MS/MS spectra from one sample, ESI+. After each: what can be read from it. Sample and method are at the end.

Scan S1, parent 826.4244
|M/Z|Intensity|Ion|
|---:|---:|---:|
|73.029|14|C3H5O2+|
|85.029|8|C4H5O2+|
|97.029|15|C5H5O2+|
|115.040|10|C5H7O3+|
|133.050|9|C5H9O4+|
|141.018|34|C6H5O4+|
|159.029|11|C6H7O5+|
|159.117|6|C12H15+|
|163.148|4|C12H19+|
|173.133|6|C13H17+|
|177.164|4||
|187.149|8|C14H19+|
|189.165|5|C14H21+|
|201.164|4||
|205.159|11|C14H21O+|
|217.159|7|C15H21O+|
|233.155|6|C15H21O2+|
|273.061|7|C11H13O8+|
|391.301|20|C28H39O+|
|419.294|8|C29H39O2+|
|425.267|6|C27H37O4+|
|435.290|6|C29H39O3+|
|437.306|53|C29H41O3+|
|453.300|11|C29H41O4+|
|455.317|18|C29H43O4+|
|465.299|47|C30H41O4+|
|483.311|100|C30H43O5+|
|735.293|4||
-> Ion C41H64NO16+, likely [M+NH4]+ of C41H60O16; structure open. Estimated probability 0.94. tR 342 s.

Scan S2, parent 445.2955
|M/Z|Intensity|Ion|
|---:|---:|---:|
|54.074|3||
|68.962|3||
|81.071|15|C6H9+|
|90.869|3||
|99.081|32|C6H11O+|
|125.097|13|C8H13O+|
|127.112|7|C8H15O+|
|128.872|3||
|143.107|10|C8H15O2+|
|155.869|3||
|165.128|12|C11H17O+|
|283.168|8||
|301.179|100|C19H25O3+|
|303.196|7|C19H27O3+|
|356.225|4||
|371.224|11|C23H31O4+ (loss of C4H10O)|
|409.275|10|C27H37O3+ (loss of 2 H2O)|
|427.286|14|C27H39O4+ (loss of H2O)|
|445.295|44|precursor|
-> The ion is C27H41O5+. Likely class: Steroids and steroid derivatives. Estimated probability 1.00. tR 342 s.

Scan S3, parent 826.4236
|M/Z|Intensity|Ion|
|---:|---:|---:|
|69.034|6|C4H5O+|
|73.029|13|C3H5O2+|
|97.029|17|C5H5O2+|
|111.129|5||
|115.039|12|C5H7O3+|
|133.050|6|C5H9O4+|
|141.018|33|C6H5O4+|
|145.102|8|C11H13+|
|159.030|7|C6H7O5+|
|159.117|6|C12H15+|
|161.133|5|C12H17+|
|163.149|8|C12H19+|
|173.133|10|C13H17+|
|187.149|7||
|189.164|9|C14H21+|
|205.160|11|C14H21O+|
|217.159|6|C15H21O+|
|225.926|5||
|391.300|17|C28H39O+|
|409.314|10|C21H45O7+|
|437.306|47|C29H41O3+|
|453.299|9|C29H41O4+|
|455.319|12||
|465.299|45|C30H41O4+|
|483.311|100|C30H43O5+|
|483.376|8||
|530.275|6|C29H40NO8+|
|535.703|6||
-> Ion C41H64NO16+, likely [M+NH4]+ of C41H60O16; structure open. Estimated probability 0.94. tR 342 s.

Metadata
Source: Atriplex canescens
Acquired on: Orbitrap Fusion
Study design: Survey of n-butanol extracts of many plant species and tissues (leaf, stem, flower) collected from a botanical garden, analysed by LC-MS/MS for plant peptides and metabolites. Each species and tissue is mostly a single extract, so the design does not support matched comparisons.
Setting: botanical garden, adult live plants
Material: leaf
Project: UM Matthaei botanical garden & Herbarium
Keywords: Plant peptides
